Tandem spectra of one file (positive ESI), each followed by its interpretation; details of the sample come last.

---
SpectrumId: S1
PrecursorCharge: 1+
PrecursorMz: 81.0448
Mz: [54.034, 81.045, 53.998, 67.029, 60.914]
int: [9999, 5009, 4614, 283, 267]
assignment: ["C3H4N+ loss of HCN", "precursor", null, null, null]
Interpretation: C4H5N2+; most likely C4H4N2 as [M+H]+. No structure assigned. Observed at 1 s. Energy setting: 53.
Possible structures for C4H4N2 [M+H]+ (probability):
Pyrimidine, c1cncnc1, p=0.30
Pyrazine, c1cnccn1, p=0.17
Succinonitrile, N#CCCC#N, p=0.09
Pyridazine, c1ccnnc1, p=0.08
cyclobut-3-ene-1,2-diimine, N=c1ccc1=N, p=0.06
not listed, p=0.30

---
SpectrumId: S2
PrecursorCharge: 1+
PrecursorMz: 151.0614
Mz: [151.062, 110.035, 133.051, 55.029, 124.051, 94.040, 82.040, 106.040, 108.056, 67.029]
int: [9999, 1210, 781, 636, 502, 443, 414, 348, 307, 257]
assignment: ["precursor", "C4H4N3O+ loss of C2H3N", "C6H5N4+ loss of H2O", "C2H3N2+ loss of C4H4N2O", "C5H6N3O+ loss of HCN", "C4H4N3+ loss of C2H3NO", "C3H4N3+ loss of C3H3NO", "C5H4N3+ loss of CH3NO", "C5H6N3+ loss of HNCO", "C3H3N2+ loss of C3H4N2O"]
Interpretation: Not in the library, but it fragments like Hypoxanthine (O=c1[nH]cnc2[nH]cnc12) offset by +14.0157 = +CH2. Formula C6H6N4O, [M+H]+. The formula is firmer than the structure. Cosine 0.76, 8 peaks. Observed at 1 s. Energy setting: 53.

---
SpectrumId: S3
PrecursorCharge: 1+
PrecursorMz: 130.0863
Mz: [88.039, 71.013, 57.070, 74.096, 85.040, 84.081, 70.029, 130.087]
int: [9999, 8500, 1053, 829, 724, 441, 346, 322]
assignment: ["C3H6NO2+ loss of C3H6", "C3H3O2+ loss of C3H9N", "C4H9+ loss of C2H3NO2", "C4H12N+ loss of C2O2", null, "C5H10N+ loss of CH2O2", null, "precursor"]
Interpretation: C6H12NO2+; most likely C6H11NO2 as [M+H]+. No structure assigned. Observed at 2 s. Energy setting: 53.
Possible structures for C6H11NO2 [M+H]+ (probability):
CC(C)NC(=O)C=CO (in silico), p=0.09
3-propoxyprop-2-enamide, CCCOC=CC(N)=O, p=0.03
3-hydroxy-N-propylprop-2-enamide, CCCNC(=O)C=CO, p=0.03
not listed, p=0.85

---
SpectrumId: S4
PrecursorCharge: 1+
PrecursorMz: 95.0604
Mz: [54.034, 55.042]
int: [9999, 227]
assignment: ["C3H4N+ loss of C2H3N", null]
Interpretation: Composition C5H7N2+; not identified further. Observed at 2 s. Energy setting: 53.

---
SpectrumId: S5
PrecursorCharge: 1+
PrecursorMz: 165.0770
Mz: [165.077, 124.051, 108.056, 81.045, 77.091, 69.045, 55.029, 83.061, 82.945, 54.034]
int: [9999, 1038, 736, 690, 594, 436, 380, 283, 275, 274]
assignment: ["precursor", "C5H6N3O+ loss of C2H3N", "C5H6N3+ loss of C2H3NO", "C4H5N2+ loss of C3H4N2O", null, "C3H5N2+ loss of C4H4N2O", "C2H3N2+", "C4H7N2+ loss of C3H2N2O", null, "C3H4N+"]
Interpretation: Composition C7H9N4O+; not identified further. Observed at 4 s. Energy setting: 53.

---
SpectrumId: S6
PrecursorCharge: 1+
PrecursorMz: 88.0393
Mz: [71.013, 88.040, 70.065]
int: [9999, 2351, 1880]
assignment: ["C3H3O2+ loss of NH3", "precursor", null]
Interpretation: Composition C3H6NO2+; not identified further. Observed at 4 s. Energy setting: 53.

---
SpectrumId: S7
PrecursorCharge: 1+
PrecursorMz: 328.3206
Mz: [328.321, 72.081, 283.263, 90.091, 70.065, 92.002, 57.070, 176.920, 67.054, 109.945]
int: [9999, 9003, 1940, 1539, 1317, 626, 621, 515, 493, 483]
assignment: ["precursor", "C4H10N+", "C18H35O2+ loss of C2H7N", "C4H12NO+", "C4H8N+", null, "C4H9+", null, "C5H7+", null]
Interpretation: C20H42NO2+; most likely C20H41NO2 as [M+H]+. No structure assigned. Likely class: Fatty Acyls. Observed at 10 s. Energy setting: 53.
Possible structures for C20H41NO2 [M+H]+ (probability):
2-(dimethylamino)ethyl hexadecanoate, CCCCCCCCCCCCCCCC(=O)OCCN(C)C, p=0.16
1-(dimethylamino)ethyl hexadecanoate, CCCCCCCCCCCCCCCC(=O)OC(C)N(C)C, p=0.09
not listed, p=0.75

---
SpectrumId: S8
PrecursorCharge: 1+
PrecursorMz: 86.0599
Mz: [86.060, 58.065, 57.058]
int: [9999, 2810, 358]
assignment: ["precursor", "C3H8N+ loss of CO", null]
Interpretation: Composition C4H8NO+; not identified further. Observed at 10 s. Energy setting: 53.

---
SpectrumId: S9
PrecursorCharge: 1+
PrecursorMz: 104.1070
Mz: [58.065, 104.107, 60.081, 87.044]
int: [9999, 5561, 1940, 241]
assignment: ["C3H8N+ loss of C2H6O", "precursor", "C3H10N+ loss of C2H4O", null]
Interpretation: Composition C5H14NO+; not identified further. Likely class: Organonitrogen compounds. Observed at 13 s. Energy setting: 53.

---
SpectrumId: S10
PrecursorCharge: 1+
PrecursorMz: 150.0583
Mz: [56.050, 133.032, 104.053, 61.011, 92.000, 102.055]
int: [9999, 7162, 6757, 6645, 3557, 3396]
assignment: ["C3H6N+ loss of C2H6O2S", "C5H9O2S+ loss of NH3", "C4H10NS+ loss of CH2O2", "C2H5S+ loss of C3H7NO2", null, "C4H8NO2+ loss of CH4S"]
Interpretation: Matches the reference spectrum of Methionine. Formula C5H11NO2S, ion [M+H]+, structure CSCCC(N)C(=O)O. Regioisomers cannot be ruled out by MS2. (Organic acids and derivatives > Carboxylic acids and derivatives). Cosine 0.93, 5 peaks. Observed at 14 s. Energy setting: 53.

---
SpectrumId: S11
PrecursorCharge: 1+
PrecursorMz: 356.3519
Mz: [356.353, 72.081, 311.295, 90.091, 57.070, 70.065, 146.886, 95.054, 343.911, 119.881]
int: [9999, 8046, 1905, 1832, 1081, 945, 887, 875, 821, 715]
assignment: ["precursor", "C4H10N+", "C20H39O2+ loss of C2H7N", "C4H12NO+", "C4H9+", "C4H8N+", null, null, null, null]
Interpretation: C22H46NO2+; most likely C22H45NO2 as [M+H]+. No structure assigned. Likely class: Fatty Acyls. Observed at 16 s. Energy setting: 53.
Possible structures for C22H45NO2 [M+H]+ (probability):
2-(dimethylamino)ethyl octadecanoate, CCCCCCCCCCCCCCCCCC(=O)OCCN(C)C, p=0.28
1-(dimethylamino)ethyl octadecanoate, CCCCCCCCCCCCCCCCCC(=O)OC(C)N(C)C, p=0.04
not listed, p=0.68

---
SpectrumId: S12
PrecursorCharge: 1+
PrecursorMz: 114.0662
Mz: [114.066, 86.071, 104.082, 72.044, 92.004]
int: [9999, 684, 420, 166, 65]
assignment: ["precursor", "C3H8N3+ loss of CO", null, "C3H6NO+ loss of CH2N2", null]
Interpretation: Composition C4H8N3O+; not identified further. Observed at 23 s. Energy setting: 53.
Possible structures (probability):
Creatinine, Cn1cc(O)nc1N as [M+H]+, p=0.14
Creatine, CN(CC(=O)O)C(=N)N as [M+H-H2O]+, p=0.12
not listed, p=0.74

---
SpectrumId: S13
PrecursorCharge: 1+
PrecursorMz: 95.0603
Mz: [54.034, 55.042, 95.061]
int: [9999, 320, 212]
assignment: ["C3H4N+ loss of C2H3N", null, "precursor"]
Interpretation: Composition C5H7N2+; not identified further. Observed at 23 s. Energy setting: 53.

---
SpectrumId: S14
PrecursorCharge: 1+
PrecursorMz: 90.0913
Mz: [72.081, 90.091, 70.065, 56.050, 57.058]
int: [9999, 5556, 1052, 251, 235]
assignment: ["C4H10N+ loss of H2O", "precursor", null, null, null]
Interpretation: Composition C4H12NO+; not identified further. Likely class: Organonitrogen compounds. May be an in-source fragment. Observed at 23 s. Energy setting: 53.

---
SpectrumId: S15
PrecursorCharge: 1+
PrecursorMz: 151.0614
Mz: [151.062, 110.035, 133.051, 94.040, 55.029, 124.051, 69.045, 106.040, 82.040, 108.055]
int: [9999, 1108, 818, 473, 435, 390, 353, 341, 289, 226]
assignment: ["precursor", "C4H4N3O+ loss of C2H3N", "C6H5N4+ loss of H2O", "C4H4N3+ loss of C2H3NO", "C2H3N2+ loss of C4H4N2O", "C5H6N3O+ loss of HCN", "C3H5N2+ loss of C3H2N2O", "C5H4N3+ loss of CH3NO", "C3H4N3+ loss of C3H3NO", "C5H6N3+ loss of HNCO"]
Interpretation: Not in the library, but it fragments like Hypoxanthine (O=c1[nH]cnc2[nH]cnc12) offset by +14.0157 = +CH2. Ion C6H7N4O+, neutral C6H6N4O. The scaffold is a hypothesis. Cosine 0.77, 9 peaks. Observed at 23 s. Energy setting: 53.

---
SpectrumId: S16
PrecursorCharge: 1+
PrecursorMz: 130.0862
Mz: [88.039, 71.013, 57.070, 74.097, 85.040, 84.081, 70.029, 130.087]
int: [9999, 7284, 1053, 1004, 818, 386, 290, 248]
assignment: ["C3H6NO2+ loss of C3H6", "C3H3O2+ loss of C3H9N", "C4H9+ loss of C2H3NO2", "C4H12N+ loss of C2O2", null, null, null, "precursor"]
Interpretation: C6H12NO2+; most likely C6H11NO2 as [M+H]+. No structure assigned. Observed at 24 s. Energy setting: 53.
Possible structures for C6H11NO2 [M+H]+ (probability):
CC(C)NC(=O)C=CO (in silico), p=0.09
3-propoxyprop-2-enamide, CCCOC=CC(N)=O, p=0.03
3-hydroxy-N-propylprop-2-enamide, CCCNC(=O)C=CO, p=0.03
not listed, p=0.85

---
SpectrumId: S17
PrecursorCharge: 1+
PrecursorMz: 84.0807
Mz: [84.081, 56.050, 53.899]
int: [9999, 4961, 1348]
assignment: ["precursor", "C3H6N+ loss of C2H4", null]
Interpretation: Composition C5H10N+; not identified further. Observed at 26 s. Energy setting: 53.
Possible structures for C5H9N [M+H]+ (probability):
Pentanenitrile, CCCCC#N, p=0.16
2-Methylbutyronitrile, CCC(C)C#N, p=0.05
not listed, p=0.79

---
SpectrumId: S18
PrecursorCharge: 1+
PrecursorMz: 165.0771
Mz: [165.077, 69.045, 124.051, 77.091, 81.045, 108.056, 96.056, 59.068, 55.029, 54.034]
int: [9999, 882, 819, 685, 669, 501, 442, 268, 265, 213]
assignment: ["precursor", "C3H5N2+ loss of C4H4N2O", "C5H6N3O+ loss of C2H3N", null, "C4H5N2+ loss of C3H4N2O", "C5H6N3+ loss of C2H3NO", "C4H6N3+ loss of C3H3NO", null, "C2H3N2+", "C3H4N+"]
Interpretation: Composition C7H9N4O+; not identified further. Likely class: Imidazopyrimidines. Observed at 27 s. Energy setting: 53.

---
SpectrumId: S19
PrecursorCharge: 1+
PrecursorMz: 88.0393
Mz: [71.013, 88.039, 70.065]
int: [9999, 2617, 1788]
assignment: ["C3H3O2+ loss of NH3", "precursor", null]
Interpretation: Composition C3H6NO2+; not identified further. Observed at 27 s. Energy setting: 53.

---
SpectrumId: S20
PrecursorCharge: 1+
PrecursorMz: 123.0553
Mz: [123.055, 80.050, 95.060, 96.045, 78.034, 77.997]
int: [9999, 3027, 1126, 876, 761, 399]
assignment: ["precursor", "C5H6N+ loss of HNCO", "C5H7N2+ loss of CO", "C5H6NO+ loss of HCN", "C5H4N+ loss of CH3NO", "C4NO+ loss of C2H7N"]
Interpretation: C6H7N2O+; most likely C6H6N2O as [M+H]+. No structure assigned. Likely class: Pyridines and derivatives. Observed at 30 s. Energy setting: 53.
Possible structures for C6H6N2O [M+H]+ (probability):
Nicotinamide, NC(=O)c1cccnc1, p=0.48
Isonicotinamide, NC(=O)c1ccncc1, p=0.07
not listed, p=0.45

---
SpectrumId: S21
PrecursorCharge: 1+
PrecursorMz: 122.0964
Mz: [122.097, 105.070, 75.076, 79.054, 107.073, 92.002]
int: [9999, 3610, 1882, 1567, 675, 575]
assignment: ["precursor", "C8H9+ loss of NH3", null, "C6H7+ loss of C2H5N", null, null]
Interpretation: Composition C8H12N+; not identified further. Likely class: Benzene and substituted derivatives. Observed at 30 s. Energy setting: 53.

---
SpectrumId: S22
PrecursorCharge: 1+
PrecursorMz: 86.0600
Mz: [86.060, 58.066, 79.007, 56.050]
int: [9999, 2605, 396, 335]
assignment: ["precursor", "C3H8N+ loss of CO", null, "C3H6N+ loss of CH2O"]
Interpretation: Composition C4H8NO+; not identified further. Observed at 33 s. Energy setting: 53.

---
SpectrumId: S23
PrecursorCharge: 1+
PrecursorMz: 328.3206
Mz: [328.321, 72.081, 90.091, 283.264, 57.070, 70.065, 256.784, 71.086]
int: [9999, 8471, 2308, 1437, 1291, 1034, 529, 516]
assignment: ["precursor", "C4H10N+", "C4H12NO+", "C18H35O2+ loss of C2H7N", "C4H9+", "C4H8N+", null, "C5H11+"]
Interpretation: C20H42NO2+; most likely C20H41NO2 as [M+H]+. No structure assigned. Likely class: Fatty Acyls. Observed at 33 s. Energy setting: 53.
Possible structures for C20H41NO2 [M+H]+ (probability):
2-(dimethylamino)ethyl hexadecanoate, CCCCCCCCCCCCCCCC(=O)OCCN(C)C, p=0.16
1-(dimethylamino)ethyl hexadecanoate, CCCCCCCCCCCCCCCC(=O)OC(C)N(C)C, p=0.09
not listed, p=0.75

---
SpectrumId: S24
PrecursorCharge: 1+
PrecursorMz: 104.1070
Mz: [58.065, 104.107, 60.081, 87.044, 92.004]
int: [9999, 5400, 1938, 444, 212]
assignment: ["C3H8N+ loss of C2H6O", "precursor", "C3H10N+ loss of C2H4O", null, null]
Interpretation: Composition C5H14NO+; not identified further. Likely class: Organonitrogen compounds. Observed at 36 s. Energy setting: 53.

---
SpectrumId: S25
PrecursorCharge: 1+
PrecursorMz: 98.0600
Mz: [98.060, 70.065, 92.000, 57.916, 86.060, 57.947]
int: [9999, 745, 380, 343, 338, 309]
assignment: ["precursor", "C4H8N+ loss of CO", null, null, null, null]
Interpretation: Composition C5H8NO+; not identified further. Observed at 39 s. Energy setting: 53.
Possible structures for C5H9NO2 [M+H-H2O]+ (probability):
Proline, O=C(O)C1CCCN1, p=0.11
not listed, p=0.89

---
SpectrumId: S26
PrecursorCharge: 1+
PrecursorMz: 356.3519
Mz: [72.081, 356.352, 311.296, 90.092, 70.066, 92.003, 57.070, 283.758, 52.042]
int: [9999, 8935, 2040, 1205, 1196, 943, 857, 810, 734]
assignment: ["C4H10N+", "precursor", null, "C4H12NO+", "C4H8N+", null, "C4H9+", null, null]
Interpretation: C22H46NO2+; most likely C22H45NO2 as [M+H]+. No structure assigned. Likely class: Fatty Acyls. Observed at 40 s. Energy setting: 53.
Possible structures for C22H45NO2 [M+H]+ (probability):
2-(dimethylamino)ethyl octadecanoate, CCCCCCCCCCCCCCCCCC(=O)OCCN(C)C, p=0.28
1-(dimethylamino)ethyl octadecanoate, CCCCCCCCCCCCCCCCCC(=O)OC(C)N(C)C, p=0.04
not listed, p=0.68

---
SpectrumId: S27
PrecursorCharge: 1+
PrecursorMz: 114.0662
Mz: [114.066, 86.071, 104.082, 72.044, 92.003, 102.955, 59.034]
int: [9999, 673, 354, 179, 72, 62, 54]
assignment: ["precursor", "C3H8N3+ loss of CO", null, "C3H6NO+ loss of CH2N2", null, null, null]
Interpretation: Composition C4H8N3O+; not identified further. Observed at 46 s. Energy setting: 53.
Possible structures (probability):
Creatinine, Cn1cc(O)nc1N as [M+H]+, p=0.14
Creatine, CN(CC(=O)O)C(=N)N as [M+H-H2O]+, p=0.12
not listed, p=0.74

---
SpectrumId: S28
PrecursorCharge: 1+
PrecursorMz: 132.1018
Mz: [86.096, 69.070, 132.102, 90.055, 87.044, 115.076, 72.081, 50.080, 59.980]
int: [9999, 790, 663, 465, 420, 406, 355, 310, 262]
assignment: ["C5H12N+ loss of CH2O2", "C5H9+ loss of CH5NO2", "precursor", "C3H8NO2+ loss of C3H6", "C4H7O2+ loss of C2H7N", "C6H11O2+ loss of NH3", null, null, null]
Interpretation: C6H14NO2+; most likely C6H13NO2 as [M+H]+. No structure assigned. Likely class: Carboxylic acids and derivatives. Observed at 46 s. Energy setting: 53.
Possible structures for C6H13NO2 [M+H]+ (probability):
2-(propylamino)propanoic acid, CCCNC(C)C(=O)O, p=0.10
Leucine, CC(C)CC(N)C(=O)O, p=0.09
not listed, p=0.81

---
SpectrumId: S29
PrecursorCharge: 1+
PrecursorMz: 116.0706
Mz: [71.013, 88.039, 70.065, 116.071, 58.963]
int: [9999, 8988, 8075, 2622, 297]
assignment: ["C3H3O2+ loss of C2H7N", "C3H6NO2+ loss of C2H4", "C4H8N+ loss of CH2O2", "precursor", null]
Interpretation: C5H10NO2+; most likely C5H9NO2 as [M+H]+. No structure assigned. Observed at 49 s. Energy setting: 53.

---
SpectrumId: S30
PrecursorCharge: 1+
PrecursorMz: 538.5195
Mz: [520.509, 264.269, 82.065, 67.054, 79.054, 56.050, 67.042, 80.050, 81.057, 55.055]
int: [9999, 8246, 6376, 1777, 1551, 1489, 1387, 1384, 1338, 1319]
assignment: ["C34H66NO2+ loss of H2O", "C18H34N+", "C5H8N+", "C5H7+", "C6H7+", "C3H6N+", null, "C5H6N+", null, "C4H7+"]
Interpretation: Lipid: Cer 18:1;O2/16:0 (C34H67NO3, [M+H]+). Observed at 56 s. Energy setting: 53.

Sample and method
Species: Mus musculus
MS platform: Thermo Q Exactive Orbitrap
Time: 4 h after injection
Material: duodenum intestinal content
Treatment: intracerebroventricular leptin
Dose: 3 µg per mouse
This injection: treatment group: Leptin; chromatography: HILIC; Merck SeQuant ZIC-HILIC (150 x 2.1 mm, 5 µm)
Data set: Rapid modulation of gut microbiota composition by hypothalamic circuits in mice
